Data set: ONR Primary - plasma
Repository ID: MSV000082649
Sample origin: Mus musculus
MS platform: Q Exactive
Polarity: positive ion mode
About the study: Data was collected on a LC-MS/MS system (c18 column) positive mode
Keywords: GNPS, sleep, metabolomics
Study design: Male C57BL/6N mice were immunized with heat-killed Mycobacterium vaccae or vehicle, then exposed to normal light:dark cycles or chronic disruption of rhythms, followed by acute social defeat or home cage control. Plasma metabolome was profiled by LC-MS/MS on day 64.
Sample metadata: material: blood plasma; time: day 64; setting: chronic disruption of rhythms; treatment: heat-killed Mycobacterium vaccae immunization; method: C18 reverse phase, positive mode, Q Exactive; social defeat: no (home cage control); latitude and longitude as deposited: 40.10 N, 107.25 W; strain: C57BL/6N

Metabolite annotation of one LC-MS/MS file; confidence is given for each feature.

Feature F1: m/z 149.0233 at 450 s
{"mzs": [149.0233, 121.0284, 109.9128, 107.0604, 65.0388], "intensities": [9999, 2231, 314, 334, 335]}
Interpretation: Composition C8H5O3+; not identified further.
Annotated peaks: 149.0233: C8H5O3+ (precursor); 121.0284: C7H5O2+ (loss of CO); 65.0388: C5H5+ (loss of C3O3)

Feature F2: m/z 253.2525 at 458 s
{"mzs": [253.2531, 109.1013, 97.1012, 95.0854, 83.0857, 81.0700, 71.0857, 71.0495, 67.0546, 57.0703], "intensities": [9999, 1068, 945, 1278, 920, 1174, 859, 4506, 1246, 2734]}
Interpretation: Composition C17H33O+; not identified further.
Annotated peaks: 253.2531: C17H33O+ (precursor); 109.1013: C8H13+ (loss of C9H20O); 97.1012: C7H13+ (loss of C10H20O); 95.0854: C7H11+ (loss of C10H22O); 83.0857: C6H11+ (loss of C11H22O); 81.0700: C6H9+ (loss of C11H24O); 71.0857: C5H11+ (loss of C12H22O); 71.0495: C4H7O+ (loss of C13H26); 67.0546: C5H7+ (loss of C12H26O); 57.0703: C4H9+ (loss of C13H24O)

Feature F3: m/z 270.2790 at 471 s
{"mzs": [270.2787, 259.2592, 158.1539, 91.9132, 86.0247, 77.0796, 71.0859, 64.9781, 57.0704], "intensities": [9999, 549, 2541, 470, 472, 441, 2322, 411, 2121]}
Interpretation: Ion C17H36NO+, likely [M+H]+ of C17H35NO; structure open.
Structure candidates for C17H35NO [M+H]+, most likely first: N,N-bis(2-ethylhexyl)formamide, CCCCC(CC)CN(C=O)CC(CC)CCCC (0.28); N,N-dioctylformamide, CCCCCCCCN(C=O)CCCCCCCC (0.06); N-octylnonanamide, CCCCCCCCNC(=O)CCCCCCCC (0.04); other (0.62)
Annotated peaks: 270.2787: C17H36NO+ (precursor); 158.1539: C9H20NO+ (loss of C8H16); 71.0859: C5H11+ (loss of C12H25NO); 57.0704: C4H9+
